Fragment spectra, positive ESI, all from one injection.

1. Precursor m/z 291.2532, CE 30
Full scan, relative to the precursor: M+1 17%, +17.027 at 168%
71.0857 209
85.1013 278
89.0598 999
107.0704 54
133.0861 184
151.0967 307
The ion is C16H35O4+. Class: Organooxygen compounds. Confidence 1.00. Retention 74 s.

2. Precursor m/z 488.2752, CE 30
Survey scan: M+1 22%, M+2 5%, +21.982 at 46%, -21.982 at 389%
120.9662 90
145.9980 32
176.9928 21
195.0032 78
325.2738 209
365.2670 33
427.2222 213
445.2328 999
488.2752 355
C22H44NNaO7P+; most likely C22H44NO7P as [M+Na]+. No structure assigned. Class: Glycerophospholipids. Confidence 0.99. Retention 75 s.

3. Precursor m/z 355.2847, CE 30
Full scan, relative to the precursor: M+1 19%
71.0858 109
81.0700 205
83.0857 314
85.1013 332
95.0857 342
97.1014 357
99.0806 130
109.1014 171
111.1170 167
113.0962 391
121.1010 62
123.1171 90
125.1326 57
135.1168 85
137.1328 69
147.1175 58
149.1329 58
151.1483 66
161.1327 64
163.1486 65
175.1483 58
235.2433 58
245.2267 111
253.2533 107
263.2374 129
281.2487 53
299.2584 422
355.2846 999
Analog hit: MG 16:1 | [M+H-H2O]+ | delta +44.0262 | +C2H4O. Ion formula C21H39O4+. Treat the relationship as a lead only. Retention 75 s.

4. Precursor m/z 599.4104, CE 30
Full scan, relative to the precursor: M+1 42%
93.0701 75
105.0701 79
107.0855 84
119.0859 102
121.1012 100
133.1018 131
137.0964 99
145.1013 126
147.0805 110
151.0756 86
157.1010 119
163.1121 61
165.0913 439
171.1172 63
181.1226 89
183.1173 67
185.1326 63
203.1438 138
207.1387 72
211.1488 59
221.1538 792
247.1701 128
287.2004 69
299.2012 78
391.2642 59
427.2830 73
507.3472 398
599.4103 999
Ion formula probably C40H55O4+. Confidence 0.81. Retention 78 s.

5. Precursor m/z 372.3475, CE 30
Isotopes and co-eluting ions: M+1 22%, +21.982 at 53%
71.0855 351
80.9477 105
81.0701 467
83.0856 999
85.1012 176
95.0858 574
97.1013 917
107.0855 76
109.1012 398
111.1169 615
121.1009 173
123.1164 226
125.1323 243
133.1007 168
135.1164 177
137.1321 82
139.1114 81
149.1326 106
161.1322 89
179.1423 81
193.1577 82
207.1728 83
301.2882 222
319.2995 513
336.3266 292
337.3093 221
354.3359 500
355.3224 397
The ion is C22H46NO3+. Confidence 1.00. Retention 78 s.

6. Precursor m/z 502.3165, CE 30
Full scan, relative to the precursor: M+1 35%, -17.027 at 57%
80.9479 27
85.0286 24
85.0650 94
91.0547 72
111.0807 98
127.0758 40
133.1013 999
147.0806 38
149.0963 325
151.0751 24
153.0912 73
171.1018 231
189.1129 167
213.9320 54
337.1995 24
C29H40O6, [M+NH4]+: CCCc1ccc(C2OC(C(O)CO)C3OC(c4ccc(CCC)cc4)OC(CCC)C3O2)cc1 or an isomer (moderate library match). Compound class: Benzenoids / Benzene and substituted derivatives. Retention 79 s.

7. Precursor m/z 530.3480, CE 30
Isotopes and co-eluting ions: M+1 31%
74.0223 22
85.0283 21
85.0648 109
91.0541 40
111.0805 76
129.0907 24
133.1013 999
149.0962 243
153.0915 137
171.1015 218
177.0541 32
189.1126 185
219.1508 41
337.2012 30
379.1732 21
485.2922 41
The ion is C31H48NO6+. Class: Benzene and substituted derivatives. Confidence 0.97. Retention 79 s.

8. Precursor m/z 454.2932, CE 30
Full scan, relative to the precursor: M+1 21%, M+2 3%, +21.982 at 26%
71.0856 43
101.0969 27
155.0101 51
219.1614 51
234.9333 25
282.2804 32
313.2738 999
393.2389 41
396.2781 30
Fragments are those of a lysophosphatidylethanolamine. Mass fits LPE 16:0, C21H44NO7P, as [M+H]+. Retention 85 s.

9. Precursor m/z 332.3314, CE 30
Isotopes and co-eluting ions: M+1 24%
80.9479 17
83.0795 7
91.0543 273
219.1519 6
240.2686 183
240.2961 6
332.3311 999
The ion is C23H42N+. Confidence 1.00. Retention 87 s.

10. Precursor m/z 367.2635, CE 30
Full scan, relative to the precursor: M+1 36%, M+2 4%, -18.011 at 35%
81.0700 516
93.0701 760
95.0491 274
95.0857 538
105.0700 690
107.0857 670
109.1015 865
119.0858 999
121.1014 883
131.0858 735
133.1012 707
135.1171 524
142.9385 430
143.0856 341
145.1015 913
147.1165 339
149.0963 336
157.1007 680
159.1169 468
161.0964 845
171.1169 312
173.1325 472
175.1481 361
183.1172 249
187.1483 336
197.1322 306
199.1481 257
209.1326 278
The ion is C25H35O2+. Confidence 0.99. Retention 88 s.
Chance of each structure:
CC(C=O)=CC=CC=C(C)C=CC=C(C)C=CC1C(C)=CC(O)CC1(C)C as [M+H]+ 19%
CC(C=O)=CC=CC=C(C)C=CC=C(C)C=CC1(O)C(C)(C)CCCC1(C)O as [M+H-H2O]+ 8%
other 73%

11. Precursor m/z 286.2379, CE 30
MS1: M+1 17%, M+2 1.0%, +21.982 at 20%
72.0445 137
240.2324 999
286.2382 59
C16H32NO3+; most likely C16H31NO3 as [M+H]+. No structure assigned. Confidence 0.89. Retention 91 s.

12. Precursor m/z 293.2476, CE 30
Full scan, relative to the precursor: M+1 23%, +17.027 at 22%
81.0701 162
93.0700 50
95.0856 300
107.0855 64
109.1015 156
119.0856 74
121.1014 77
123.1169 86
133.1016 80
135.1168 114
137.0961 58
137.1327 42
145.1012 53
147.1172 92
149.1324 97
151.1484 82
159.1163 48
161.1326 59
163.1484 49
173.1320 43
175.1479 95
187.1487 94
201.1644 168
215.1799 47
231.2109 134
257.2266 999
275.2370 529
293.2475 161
C19H33O2+; most likely C19H32O2 as [M+H]+. No structure assigned. Confidence 0.86. Retention 93 s.

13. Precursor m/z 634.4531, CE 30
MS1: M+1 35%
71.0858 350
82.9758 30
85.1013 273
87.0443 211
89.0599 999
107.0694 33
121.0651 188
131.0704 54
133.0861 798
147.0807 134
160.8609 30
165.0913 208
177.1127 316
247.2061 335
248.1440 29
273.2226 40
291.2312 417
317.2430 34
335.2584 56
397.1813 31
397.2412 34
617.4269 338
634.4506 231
Nonoxynol-9, C33H60O10, [M+NH4]+, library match (level 2). SMILES CCCCCCCCCc1ccc(OCCOCCOCCOCCOCCOCCOCCOCCOCCO)cc1 Isomers are not excluded. Retention 94 s.

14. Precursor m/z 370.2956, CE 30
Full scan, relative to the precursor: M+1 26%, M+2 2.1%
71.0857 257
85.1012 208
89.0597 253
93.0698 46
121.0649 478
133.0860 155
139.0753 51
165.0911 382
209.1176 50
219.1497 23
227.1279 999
C21H40NO4+; most likely C21H36O4 as [M+NH4]+. No structure assigned. Class: Phenol ethers. Confidence 0.98. Retention 95 s.
Chance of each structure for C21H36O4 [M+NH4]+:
CCCCCCC(C)(C)c1ccc(OCCOCCOCCO)cc1 29%
other 71%

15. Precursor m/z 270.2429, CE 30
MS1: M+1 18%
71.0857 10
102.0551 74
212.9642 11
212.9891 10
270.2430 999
The ion is C16H32NO2+. Confidence 0.95. Retention 96 s.

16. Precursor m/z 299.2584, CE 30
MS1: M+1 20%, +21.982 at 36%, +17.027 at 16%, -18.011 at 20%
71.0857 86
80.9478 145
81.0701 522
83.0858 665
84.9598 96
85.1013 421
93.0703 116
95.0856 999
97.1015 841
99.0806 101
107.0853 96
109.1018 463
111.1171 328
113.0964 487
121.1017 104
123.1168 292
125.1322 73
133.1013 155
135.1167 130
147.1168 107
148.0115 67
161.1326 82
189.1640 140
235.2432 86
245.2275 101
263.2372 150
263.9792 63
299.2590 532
C18H35O3+; most likely C18H34O3 as [M+H]+. No structure assigned. Confidence 0.77. Retention 98 s.
Chance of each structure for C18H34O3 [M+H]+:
FA 18:1+1O, CCCCCCCCC1OC1CCCCCCCC(=O)O 30%
10-Oxooctadecanoic acid, CCCCCCCCC(=O)CCCCCCCCC(=O)O 5%
12-Oxooctadecanoic acid, CCCCCCC(=O)CCCCCCCCCCC(=O)O 4%
other 61%

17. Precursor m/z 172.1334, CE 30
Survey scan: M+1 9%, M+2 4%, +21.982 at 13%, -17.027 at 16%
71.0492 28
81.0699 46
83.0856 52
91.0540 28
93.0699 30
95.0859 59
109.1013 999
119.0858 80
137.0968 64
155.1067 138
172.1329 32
The ion is C9H18NO2+. Confidence 1.00. Retention 98 s.

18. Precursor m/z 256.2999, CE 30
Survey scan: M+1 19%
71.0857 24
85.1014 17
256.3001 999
The ion is C17H38N+. Class: Organonitrogen compounds. Confidence 1.00. Retention 99 s.

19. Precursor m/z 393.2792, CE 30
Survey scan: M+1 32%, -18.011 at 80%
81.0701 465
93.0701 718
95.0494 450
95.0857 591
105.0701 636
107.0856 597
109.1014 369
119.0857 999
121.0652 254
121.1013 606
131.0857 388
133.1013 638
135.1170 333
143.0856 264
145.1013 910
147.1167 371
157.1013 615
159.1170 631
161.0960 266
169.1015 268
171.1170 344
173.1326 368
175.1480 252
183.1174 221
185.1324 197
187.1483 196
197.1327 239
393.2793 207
C27H37O2+; most likely C27H36O2 as [M+H]+. No structure assigned. Class: Prenol lipids. Confidence 0.75. Retention 99 s.
Chance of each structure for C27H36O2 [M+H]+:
3-hydroxy-10'-apo-alpha-carotenal, CC(C=CC=O)=CC=CC=C(C)C=CC=C(C)C=CC1C(C)=CC(O)CC1(C)C 37%
other 63%

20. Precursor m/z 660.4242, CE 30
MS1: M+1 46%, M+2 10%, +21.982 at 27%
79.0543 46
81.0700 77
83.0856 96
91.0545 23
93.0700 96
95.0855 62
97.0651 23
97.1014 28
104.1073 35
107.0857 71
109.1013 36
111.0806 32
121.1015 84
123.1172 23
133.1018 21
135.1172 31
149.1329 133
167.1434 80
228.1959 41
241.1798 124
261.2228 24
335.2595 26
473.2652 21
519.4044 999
The ion is C34H63NO9P+. Class: Glycerophospholipids. Confidence 0.92. Retention 102 s.

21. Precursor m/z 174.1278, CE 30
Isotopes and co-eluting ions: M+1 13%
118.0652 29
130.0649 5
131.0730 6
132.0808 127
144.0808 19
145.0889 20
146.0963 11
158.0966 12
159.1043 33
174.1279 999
Putatively 2,2,4-Trimethyl-1,2-dihydroquinoline (C12H15N, [M+H]+): c1cccc2c1NC(C)(C)C=C2C Isomers are not excluded. Retention 104 s.

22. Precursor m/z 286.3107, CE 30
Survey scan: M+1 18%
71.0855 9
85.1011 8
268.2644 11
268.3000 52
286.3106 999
C18H40NO+; most likely C18H39NO as [M+H]+. No structure assigned. Confidence 0.96. Retention 108 s.

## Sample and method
Organism: Arabidopsis thaliana
Instrument: Thermo Q Exactive HF hybrid Orbitrap
Material: plant tissue
Method: lipidomics, CSH C18, positive mode
Title: Arabidopsis Nit1 knockout metabolomics
Repository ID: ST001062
